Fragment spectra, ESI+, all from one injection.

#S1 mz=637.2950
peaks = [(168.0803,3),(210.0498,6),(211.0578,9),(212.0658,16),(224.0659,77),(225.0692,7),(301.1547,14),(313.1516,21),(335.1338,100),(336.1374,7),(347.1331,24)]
Unassigned. tR 5.1 min.

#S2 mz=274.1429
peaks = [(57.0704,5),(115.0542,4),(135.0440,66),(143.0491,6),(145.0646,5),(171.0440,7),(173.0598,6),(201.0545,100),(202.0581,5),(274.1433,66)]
Neutral formula C16H19NO3 ([M+H]+); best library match Piperlonguminine, SMILES CC(C)CNC(=O)C=CC=Cc1ccc2c(c1)OCO2. Class: Benzodioxoles. tR 5.2 min.
Annotated peaks: 274.1433 C16H20NO3+ precursor | 201.0545 C12H9O3+ (loss of C4H11N) | 173.0598 C11H9O2+ | 171.0440 C11H7O2+ | 145.0646 C10H9O+ | 143.0491 C10H7O+ | 135.0440 C8H7O2+ | 115.0542 C9H7+ | 57.0704 C4H9+

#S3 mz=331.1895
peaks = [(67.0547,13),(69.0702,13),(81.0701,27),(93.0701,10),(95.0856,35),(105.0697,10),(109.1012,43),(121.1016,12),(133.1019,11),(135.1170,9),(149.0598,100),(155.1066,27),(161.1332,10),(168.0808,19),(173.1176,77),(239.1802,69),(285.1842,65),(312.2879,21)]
The ion is C20H27O4+. tR 5.2 min.
Annotated peaks: 285.1842 C19H25O2+ (loss of CH2O2) | 239.1802 C18H23+ (loss of C2H4O4) | 173.1176 C9H17O3+ | 161.1332 C12H17+ | 155.1066 C9H15O2+ | 149.0598 C9H9O2+ | 135.1170 C10H15+ | 133.1019 C10H13+ | 121.1016 C9H13+ | 109.1012 C8H13+ | 105.0697 C8H9+ | 95.0856 C7H11+ | 93.0701 C7H9+ | 81.0701 C6H9+ | 69.0702 C5H9+ | 67.0547 C5H7+
Possible structures for C20H26O4 [M+H]+ (probability): 0.06 Fujenal, C=C1CC2(C=O)CC1CCC2C1(C)CCCC2(C)C(=O)OC(=O)C21 | 0.05 17-hydroxyjolkinolide A, CC1(C)CCCC2(C)C1CCC13OC1C1=C(CO)C(=O)OC1=CC23 | 0.04 CC1C2=CC(=O)OC2=CC2C1CCC1C(C)(C(=O)O)CCCC21C | 0.85 not listed

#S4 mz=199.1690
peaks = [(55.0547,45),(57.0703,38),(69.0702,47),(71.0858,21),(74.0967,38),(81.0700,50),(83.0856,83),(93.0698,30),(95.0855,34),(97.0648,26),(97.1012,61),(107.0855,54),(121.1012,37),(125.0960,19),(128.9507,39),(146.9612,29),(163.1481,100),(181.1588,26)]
The ion is C12H23O2+. tR 5.2 min.
Annotated peaks: 181.1588 C12H21O+ (loss of H2O) | 163.1481 C12H19+ (loss of 2 H2O) | 125.0960 C8H13O+ (loss of C4H10O) | 121.1012 C9H13+ (loss of C3H10O2) | 107.0855 C8H11+ (loss of C4H12O2) | 97.1012 C7H13+ | 97.0648 C6H9O+ | 95.0855 C7H11+ | 93.0698 C7H9+ | 83.0856 C6H11+ | 81.0700 C6H9+ | 71.0858 C5H11+ | 69.0702 C5H9+ | 57.0703 C4H9+ | 55.0547 C4H7+
Possible structures (probability): 0.30 5-Dodecanolide, CCCCCCCC1CCCC(=O)O1 as [M+H]+ | 0.03 3-hydroxylauric acid, CCCCCCCCCC(O)CC(=O)O as [M+H-H2O]+ | 0.67 not listed

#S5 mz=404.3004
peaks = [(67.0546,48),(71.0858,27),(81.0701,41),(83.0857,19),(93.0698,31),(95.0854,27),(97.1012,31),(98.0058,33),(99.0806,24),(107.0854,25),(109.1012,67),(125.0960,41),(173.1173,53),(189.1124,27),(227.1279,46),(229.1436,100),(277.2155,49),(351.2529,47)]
Ion C21H42NO6+, likely [M+NH4]+ of C21H38O6; structure open. tR 5.2 min.
Annotated peaks: 351.2529 C21H35O4+ (loss of 2 H2O + NH3) | 277.2155 C18H29O2+ | 229.1436 C12H21O4+ | 189.1124 C9H17O4+ | 173.1173 C9H17O3+ | 125.0960 C8H13O+ | 109.1012 C8H13+ | 107.0854 C8H11+ | 99.0806 C6H11O+ | 97.1012 C7H13+ | 95.0854 C7H11+ | 93.0698 C7H9+ | 83.0857 C6H11+ | 81.0701 C6H9+ | 71.0858 C5H11+ | 67.0546 C5H7+

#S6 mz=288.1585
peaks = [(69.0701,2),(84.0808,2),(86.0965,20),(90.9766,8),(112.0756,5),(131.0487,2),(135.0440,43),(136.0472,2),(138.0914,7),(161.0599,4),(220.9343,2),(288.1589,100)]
C17H21NO3, seen as [M+H]+. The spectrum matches Piperanine, O=C(C=CCCc1ccc2c(c1)OCO2)N1CCCCC1 (MSI level 2). Class: Benzodioxoles. tR 5.2 min.
Annotated peaks: 288.1589 C17H22NO3+ precursor | 161.0599 C10H9O2+ | 138.0914 C8H12NO+ | 135.0440 C8H7O2+ methylenedioxybenzyl or methoxybenzoyl | 131.0487 C9H7O+ | 112.0756 C6H10NO+ | 86.0965 C5H12N+ | 84.0808 C5H10N+ tetrahydropyridinium (piperidine type) | 69.0701 C5H9+

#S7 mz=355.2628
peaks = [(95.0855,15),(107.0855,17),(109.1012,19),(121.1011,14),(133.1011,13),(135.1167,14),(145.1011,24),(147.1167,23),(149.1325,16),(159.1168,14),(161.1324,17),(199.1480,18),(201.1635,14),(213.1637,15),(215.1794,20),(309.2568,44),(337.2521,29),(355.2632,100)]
The ion is C24H35O2+. Likely class: Steroids and steroid derivatives. tR 5.2 min.
Annotated peaks: 355.2632 C24H35O2+ precursor | 337.2521 C24H33O+ (loss of H2O) | 309.2568 C23H33+ (loss of CH2O2) | 215.1794 C16H23+ | 213.1637 C16H21+ | 201.1635 C15H21+ | 199.1480 C15H19+ | 161.1324 C12H17+ | 159.1168 C12H15+ | 149.1325 C11H17+ | 147.1167 C11H15+ | 145.1011 C11H13+ | 135.1167 C10H15+ | 133.1011 C10H13+ | 121.1011 C9H13+ | 109.1012 C8H13+ | 107.0855 C8H11+ | 95.0855 C7H11+

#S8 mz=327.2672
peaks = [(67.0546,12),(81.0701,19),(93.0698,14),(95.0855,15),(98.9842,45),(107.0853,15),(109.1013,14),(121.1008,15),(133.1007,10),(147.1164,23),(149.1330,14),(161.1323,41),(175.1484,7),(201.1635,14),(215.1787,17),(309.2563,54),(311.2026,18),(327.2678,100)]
The ion is C23H35O+. tR 5.3 min.
Annotated peaks: 327.2678 C23H35O+ precursor | 309.2563 C23H33+ (loss of H2O) | 215.1787 C16H23+ | 201.1635 C15H21+ | 175.1484 C13H19+ | 161.1323 C12H17+ | 149.1330 C11H17+ | 147.1164 C11H15+ | 133.1007 C10H13+ | 121.1008 C9H13+ | 109.1013 C8H13+ | 107.0853 C8H11+ | 95.0855 C7H11+ | 93.0698 C7H9+ | 81.0701 C6H9+ | 67.0546 C5H7+

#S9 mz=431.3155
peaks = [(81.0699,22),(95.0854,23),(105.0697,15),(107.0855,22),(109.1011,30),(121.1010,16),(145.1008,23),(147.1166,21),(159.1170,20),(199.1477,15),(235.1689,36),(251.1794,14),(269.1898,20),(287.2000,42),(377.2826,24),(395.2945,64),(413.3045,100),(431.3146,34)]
The ion is C27H43O4+. Likely class: Steroids and steroid derivatives. tR 5.3 min.
Annotated peaks: 431.3146 C27H43O4+ precursor | 413.3045 C27H41O3+ (loss of H2O) | 395.2945 C27H39O2+ (loss of 2 H2O) | 377.2826 C27H37O+ (loss of 3 H2O) | 287.2000 C19H27O2+ | 269.1898 C19H25O+ | 235.1689 C15H23O2+ | 199.1477 C15H19+ | 159.1170 C12H15+ | 147.1166 C11H15+ | 145.1008 C11H13+ | 121.1010 C9H13+ | 109.1011 C8H13+ | 107.0855 C8H11+ | 105.0697 C8H9+ | 95.0854 C7H11+ | 81.0699 C6H9+

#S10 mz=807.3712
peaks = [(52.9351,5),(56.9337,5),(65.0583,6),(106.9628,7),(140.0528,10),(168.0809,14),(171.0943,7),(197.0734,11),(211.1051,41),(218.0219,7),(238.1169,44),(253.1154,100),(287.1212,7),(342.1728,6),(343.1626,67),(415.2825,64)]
Not annotated. tR 5.3 min.

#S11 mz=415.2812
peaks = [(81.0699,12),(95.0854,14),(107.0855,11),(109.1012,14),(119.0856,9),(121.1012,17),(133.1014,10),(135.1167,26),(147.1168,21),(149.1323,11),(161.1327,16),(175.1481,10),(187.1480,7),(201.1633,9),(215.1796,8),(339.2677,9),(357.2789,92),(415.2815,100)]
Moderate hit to ChenoDeoxyCholic acid, CC(CCC(=O)O)C1CCC2C3C(O)CC4CC(O)CCC4(C)C3CCC12C; C24H40O4 as [M+Na]+. The formula is firmer than the structure. The isomer Deoxycholic acid (CC(CCC(=O)O)C1CCC2C3CCC4CC(O)CCC4(C)C3CC(O)C12C) fits about as well. (Steroids and steroid derivatives) Co-elutes with S10, which gives this ion as a fragment: possibly formed in the source. tR 5.4 min.
Annotated peaks: 415.2815 C24H40NaO4+ precursor | 357.2789 C24H37O2+ (loss of H3NaO2) | 215.1796 C16H23+ | 201.1633 C15H21+ | 187.1480 C14H19+ | 175.1481 C13H19+ | 161.1327 C12H17+ | 149.1323 C11H17+ | 147.1168 C11H15+ | 135.1167 C10H15+ | 133.1014 C10H13+ | 121.1012 C9H13+ | 119.0856 C9H11+ | 109.1012 C8H13+ | 107.0855 C8H11+ | 95.0854 C7H11+

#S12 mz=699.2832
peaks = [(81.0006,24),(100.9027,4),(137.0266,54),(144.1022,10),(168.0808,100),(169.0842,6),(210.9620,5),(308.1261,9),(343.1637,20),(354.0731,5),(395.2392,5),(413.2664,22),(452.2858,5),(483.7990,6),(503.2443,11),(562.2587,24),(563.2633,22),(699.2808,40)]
No annotation. tR 5.4 min.

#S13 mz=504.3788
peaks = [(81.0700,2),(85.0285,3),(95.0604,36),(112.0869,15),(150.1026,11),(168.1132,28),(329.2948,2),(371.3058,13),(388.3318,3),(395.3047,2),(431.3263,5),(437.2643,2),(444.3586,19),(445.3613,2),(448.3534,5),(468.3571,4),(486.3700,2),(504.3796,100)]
The ion is C29H50N3O4+. tR 5.4 min.
Annotated peaks: 504.3796 C29H50N3O4+ precursor | 486.3700 C29H48N3O3+ (loss of H2O) | 468.3571 C29H46N3O2+ (loss of 2 H2O) | 448.3534 C26H46N3O3+ (loss of C3H4O) | 444.3586 C27H46N3O2+ (loss of C2H4O2) | 431.3263 C26H43N2O3+ (loss of C3H7NO) | 395.3047 C26H39N2O+ | 388.3318 C24H42N3O+ | 371.3058 C24H39N2O+ | 329.2948 C22H37N2+ | 168.1132 C8H14N3O+ | 150.1026 C8H12N3+ | 112.0869 C5H10N3+ | 95.0604 C5H7N2+ | 85.0285 C4H5O2+ | 81.0700 C6H9+

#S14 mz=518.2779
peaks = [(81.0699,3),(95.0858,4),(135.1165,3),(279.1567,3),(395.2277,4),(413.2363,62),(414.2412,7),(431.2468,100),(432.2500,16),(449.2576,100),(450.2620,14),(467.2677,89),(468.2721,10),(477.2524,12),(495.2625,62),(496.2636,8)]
Unknown. tR 5.4 min.

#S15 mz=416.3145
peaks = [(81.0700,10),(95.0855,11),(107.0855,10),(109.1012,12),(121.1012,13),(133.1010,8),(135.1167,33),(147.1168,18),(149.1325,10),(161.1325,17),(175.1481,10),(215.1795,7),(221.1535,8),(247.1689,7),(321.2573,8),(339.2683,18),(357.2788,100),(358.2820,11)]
The ion is C26H42NO3+. Likely class: Steroids and steroid derivatives. tR 5.4 min.
Annotated peaks: 357.2788 C24H37O2+ (loss of C2H5NO) | 339.2683 C24H35O+ (loss of C2H7NO2) | 321.2573 C24H33+ (loss of C2H9NO3) | 247.1689 C16H23O2+ | 221.1535 C14H21O2+ | 215.1795 C16H23+ | 175.1481 C13H19+ | 161.1325 C12H17+ | 149.1325 C11H17+ | 147.1168 C11H15+ | 135.1167 C10H15+ | 133.1010 C10H13+ | 121.1012 C9H13+ | 109.1012 C8H13+ | 107.0855 C8H11+ | 95.0855 C7H11+ | 81.0700 C6H9+

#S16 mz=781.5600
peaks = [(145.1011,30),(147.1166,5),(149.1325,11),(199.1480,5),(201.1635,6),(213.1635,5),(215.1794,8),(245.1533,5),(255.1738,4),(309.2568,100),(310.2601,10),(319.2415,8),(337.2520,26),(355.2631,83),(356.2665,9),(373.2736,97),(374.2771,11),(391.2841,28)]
The ion is C48H77O8+. Likely class: Steroids and steroid derivatives. tR 5.4 min.
Annotated peaks: 391.2841 C24H39O4+ | 373.2736 C24H37O3+ | 355.2631 C24H35O2+ | 337.2520 C24H33O+ | 319.2415 C24H31+ | 309.2568 C23H33+ | 255.1738 C18H23O+ | 245.1533 C16H21O2+ | 215.1794 C16H23+ | 213.1635 C16H21+ | 201.1635 C15H21+ | 199.1480 C15H19+ | 149.1325 C11H17+ | 147.1166 C11H15+ | 145.1011 C11H13+

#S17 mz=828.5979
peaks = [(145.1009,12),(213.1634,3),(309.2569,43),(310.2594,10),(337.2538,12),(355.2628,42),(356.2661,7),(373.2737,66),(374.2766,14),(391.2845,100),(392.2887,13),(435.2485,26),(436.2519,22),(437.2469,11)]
Unassigned. tR 5.4 min.

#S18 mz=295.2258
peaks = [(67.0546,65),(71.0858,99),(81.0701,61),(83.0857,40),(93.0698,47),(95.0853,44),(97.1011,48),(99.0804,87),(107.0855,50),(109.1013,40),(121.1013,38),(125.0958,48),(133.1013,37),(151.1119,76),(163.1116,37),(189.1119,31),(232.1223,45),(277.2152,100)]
The ion is C18H31O3+. tR 5.5 min.
Annotated peaks: 277.2152 C18H29O2+ (loss of H2O) | 163.1116 C11H15O+ | 151.1119 C10H15O+ | 133.1013 C10H13+ | 125.0958 C8H13O+ | 121.1013 C9H13+ | 109.1013 C8H13+ | 107.0855 C8H11+ | 99.0804 C6H11O+ | 97.1011 C7H13+ | 95.0853 C7H11+ | 93.0698 C7H9+ | 83.0857 C6H11+ | 81.0701 C6H9+ | 71.0858 C5H11+ | 67.0546 C5H7+

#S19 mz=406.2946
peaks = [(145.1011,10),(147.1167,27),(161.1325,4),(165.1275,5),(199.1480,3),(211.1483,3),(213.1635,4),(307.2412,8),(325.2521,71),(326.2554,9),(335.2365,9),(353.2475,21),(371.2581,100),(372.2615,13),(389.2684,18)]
The ion is C24H40NO4+. Likely class: Steroids and steroid derivatives. tR 5.5 min.
Annotated peaks: 389.2684 C24H37O4+ (loss of NH3) | 371.2581 C24H35O3+ (loss of H2O + NH3) | 353.2475 C24H33O2+ (loss of 2 H2O + NH3) | 335.2365 C24H31O+ (loss of H9NO3) | 325.2521 C23H33O+ (loss of CH7NO3) | 307.2412 C23H31+ (loss of CH9NO4) | 165.1275 C11H17O+ | 147.1167 C11H15+ | 145.1011 C11H13+

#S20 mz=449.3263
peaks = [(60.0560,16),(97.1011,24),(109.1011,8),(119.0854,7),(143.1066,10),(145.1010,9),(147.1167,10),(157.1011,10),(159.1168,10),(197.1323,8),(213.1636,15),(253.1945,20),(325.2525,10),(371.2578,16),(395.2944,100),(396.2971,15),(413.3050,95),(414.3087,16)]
Level 3: related to the [M+H]+ ion of trihydroxycholestanoic acid, CC(CCCC(C)C1CCC2C3C(O)CC4CC(O)CCC4(C)C3CC(O)C12C)C(=O)O, with -H2 (-2.0157 Da). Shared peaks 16, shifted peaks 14. That gives C27H44O5 ([M+H]+). The formula is firmer than the structure. tR 5.5 min.
Annotated peaks: 413.3050 C27H41O3+ (loss of 2 H2O) | 395.2944 C27H39O2+ (loss of 3 H2O) | 213.1636 C16H21+ | 197.1323 C15H17+ | 159.1168 C12H15+ | 157.1011 C12H13+ | 147.1167 C11H15+ | 145.1010 C11H13+ | 119.0854 C9H11+ | 109.1011 C8H13+ | 97.1011 C7H13+

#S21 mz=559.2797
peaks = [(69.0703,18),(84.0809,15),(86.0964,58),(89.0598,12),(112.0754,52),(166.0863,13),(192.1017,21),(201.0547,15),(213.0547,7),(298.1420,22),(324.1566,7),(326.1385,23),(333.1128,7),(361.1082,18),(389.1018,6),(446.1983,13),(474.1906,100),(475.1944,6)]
Ion C33H39N2O6+, likely [M+H]+ of C33H38N2O6; structure open. Likely class: Benzodioxoles. tR 5.5 min.
Annotated peaks: 474.1906 C28H28NO6+ (loss of C5H11N) | 446.1983 C30H26N2O2+• | 389.1018 C23H17O6+ | 361.1082 C22H17O5+ | 333.1128 C21H17O4+ | 326.1385 C19H20NO4+ | 298.1420 C15H22O6+• | 213.0547 C13H9O3+ | 201.0547 C12H9O3+ | 192.1017 C11H14NO2+ | 166.0863 C9H12NO2+ | 112.0754 C6H10NO+ | 86.0964 C5H12N+ | 84.0809 C5H10N+ | 69.0703 C5H9+

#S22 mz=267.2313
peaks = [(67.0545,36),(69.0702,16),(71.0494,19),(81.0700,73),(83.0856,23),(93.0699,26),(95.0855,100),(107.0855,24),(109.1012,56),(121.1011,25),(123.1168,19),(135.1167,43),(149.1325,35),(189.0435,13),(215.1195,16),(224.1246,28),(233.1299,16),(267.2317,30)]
The ion is C17H31O2+. tR 5.5 min.
Annotated peaks: 267.2317 C17H31O2+ precursor | 149.1325 C11H17+ | 135.1167 C10H15+ | 123.1168 C9H15+ | 121.1011 C9H13+ | 109.1012 C8H13+ | 107.0855 C8H11+ | 95.0855 C7H11+ | 93.0699 C7H9+ | 83.0856 C6H11+ | 81.0700 C6H9+ | 71.0494 C4H7O+ | 69.0702 C5H9+ | 67.0545 C5H7+

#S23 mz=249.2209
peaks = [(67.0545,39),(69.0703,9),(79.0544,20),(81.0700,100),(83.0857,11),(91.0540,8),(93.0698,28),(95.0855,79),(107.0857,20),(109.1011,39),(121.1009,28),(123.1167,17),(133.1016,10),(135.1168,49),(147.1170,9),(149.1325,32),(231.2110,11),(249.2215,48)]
The ion is C17H29O+. tR 5.6 min.
Annotated peaks: 249.2215 C17H29O+ precursor | 231.2110 C17H27+ (loss of H2O) | 149.1325 C11H17+ | 147.1170 C11H15+ | 135.1168 C10H15+ | 133.1016 C10H13+ | 123.1167 C9H15+ | 121.1009 C9H13+ | 109.1011 C8H13+ | 107.0857 C8H11+ | 95.0855 C7H11+ | 93.0698 C7H9+ | 91.0540 C7H7+ | 83.0857 C6H11+ | 81.0700 C6H9+ | 79.0544 C6H7+ | 69.0703 C5H9+ | 67.0545 C5H7+

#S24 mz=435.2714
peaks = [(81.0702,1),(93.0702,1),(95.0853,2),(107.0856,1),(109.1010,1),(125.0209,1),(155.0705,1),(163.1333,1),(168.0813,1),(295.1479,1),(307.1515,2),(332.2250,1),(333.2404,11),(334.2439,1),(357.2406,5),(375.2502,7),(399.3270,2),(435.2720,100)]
Ion C23H40NaO6+, likely [M+Na]+ of C23H40O6; structure open. tR 5.6 min.
Annotated peaks: 435.2720 C23H40NaO6+ precursor | 375.2502 C21H36NaO4+ (loss of C2H4O2) | 333.2404 C19H34NaO3+ | 307.1515 C15H24NaO5+ | 163.1333 C8H19O3+ | 155.0705 C8H11O3+ | 125.0209 C4H6NaO3+ | 109.1010 C8H13+ | 107.0856 C8H11+ | 95.0853 C7H11+ | 93.0702 C7H9+ | 81.0702 C6H9+

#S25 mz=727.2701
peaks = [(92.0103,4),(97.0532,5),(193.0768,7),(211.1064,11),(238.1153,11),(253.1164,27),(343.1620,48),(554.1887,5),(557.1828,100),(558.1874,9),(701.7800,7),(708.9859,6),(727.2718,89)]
Ion C36H44N6NaO5S2+, likely [M+Na]+ of C36H44N6O5S2; structure open. Likely class: Carboxylic acids and derivatives. Another ion of the same compound would help confirm this. tR 5.6 min.
Annotated peaks: 727.2718 C36H44N6NaO5S2+ precursor | 211.1064 C8H13N5O2+• | 92.0103 C3H3NNaO+

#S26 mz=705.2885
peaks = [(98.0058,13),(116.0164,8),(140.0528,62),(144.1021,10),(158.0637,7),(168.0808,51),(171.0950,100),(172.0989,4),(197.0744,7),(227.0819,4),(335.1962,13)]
The ion is C36H45N6O5S2+. Likely class: Carboxylic acids and derivatives. tR 5.6 min.
Annotated peaks: 197.0744 C9H13N2OS+ | 171.0950 C8H15N2S+ | 158.0637 C7H12NOS+ | 144.1021 C7H14NO2+ | 140.0528 C7H10NS+ | 116.0164 C4H6NOS+ | 98.0058 C4H4NS+

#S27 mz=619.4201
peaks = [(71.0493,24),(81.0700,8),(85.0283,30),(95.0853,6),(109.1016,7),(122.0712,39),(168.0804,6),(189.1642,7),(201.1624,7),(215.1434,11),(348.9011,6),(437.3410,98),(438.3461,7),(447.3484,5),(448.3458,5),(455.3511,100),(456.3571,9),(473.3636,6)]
Ion C36H59O8+, likely [M+H]+ of C36H58O8; structure open. tR 5.6 min.
Annotated peaks: 473.3636 C30H49O4+ | 455.3511 C30H47O3+ | 447.3484 C28H47O4+ | 437.3410 C30H45O2+ | 215.1434 C15H19O+ | 189.1642 C14H21+ | 109.1016 C8H13+ | 95.0853 C7H11+ | 85.0283 C4H5O2+ | 81.0700 C6H9+ | 71.0493 C4H7O+

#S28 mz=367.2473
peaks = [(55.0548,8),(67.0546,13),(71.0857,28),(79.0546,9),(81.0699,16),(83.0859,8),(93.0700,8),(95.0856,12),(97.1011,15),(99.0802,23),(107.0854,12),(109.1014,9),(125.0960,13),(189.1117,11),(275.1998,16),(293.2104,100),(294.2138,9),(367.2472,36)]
The ion is C21H35O5+. tR 5.6 min.
Annotated peaks: 367.2472 C21H35O5+ precursor | 293.2104 C18H29O3+ (loss of C3H6O2) | 275.1998 C18H27O2+ (loss of C3H8O3) | 189.1117 C9H17O4+ | 125.0960 C8H13O+ | 109.1014 C8H13+ | 107.0854 C8H11+ | 99.0802 C6H11O+ | 97.1011 C7H13+ | 95.0856 C7H11+ | 93.0700 C7H9+ | 83.0859 C6H11+ | 81.0699 C6H9+ | 79.0546 C6H7+ | 71.0857 C5H11+ | 67.0546 C5H7+ | 55.0548 C4H7+

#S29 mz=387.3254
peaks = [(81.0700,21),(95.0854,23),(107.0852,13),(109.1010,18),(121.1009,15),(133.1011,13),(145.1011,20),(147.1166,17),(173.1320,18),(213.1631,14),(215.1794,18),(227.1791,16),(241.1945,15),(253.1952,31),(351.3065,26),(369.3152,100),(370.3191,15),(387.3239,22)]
Ion C26H43O2+, likely [M+H-2H2O]+ of C26H46O4; structure open. Likely class: Steroids and steroid derivatives. tR 5.6 min.
Annotated peaks: 387.3239 C26H43O2+ precursor | 369.3152 C26H41O+ (loss of H2O) | 241.1945 C18H25+ | 227.1791 C17H23+ | 215.1794 C16H23+ | 213.1631 C16H21+ | 173.1320 C13H17+ | 147.1166 C11H15+ | 145.1011 C11H13+ | 133.1011 C10H13+ | 121.1009 C9H13+ | 109.1010 C8H13+ | 107.0852 C8H11+ | 95.0854 C7H11+ | 81.0700 C6H9+
Possible structures (probability): 0.15 CCC(O)CCC(C)C1CCC2C3C(O)CC4CC(O)CCC4(C)C3CC(O)C12C as [M+H-2H2O]+ | 0.15 CC(CCC(C)(C)O)C1CCC2C3C(O)CC4CC(O)CCC4(C)C3CC(O)C12C as [M+H-2H2O]+ | 0.07 C=C(C)CCC(C)C1CCC2C3C(O)CC4CC(O)CCC4(C)C3CC(O)C12C as [M+H-H2O]+ | 0.63 not listed

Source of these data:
Sample origin: Homo sapiens
Mass spectrometer: Q Exactive
This injection: material: stool; treatment: stored dry (no buffer); method: C18 RP UHPLC positive, Q Exactive
Study: Neurogerm Core buffer-stored samples.
Tags: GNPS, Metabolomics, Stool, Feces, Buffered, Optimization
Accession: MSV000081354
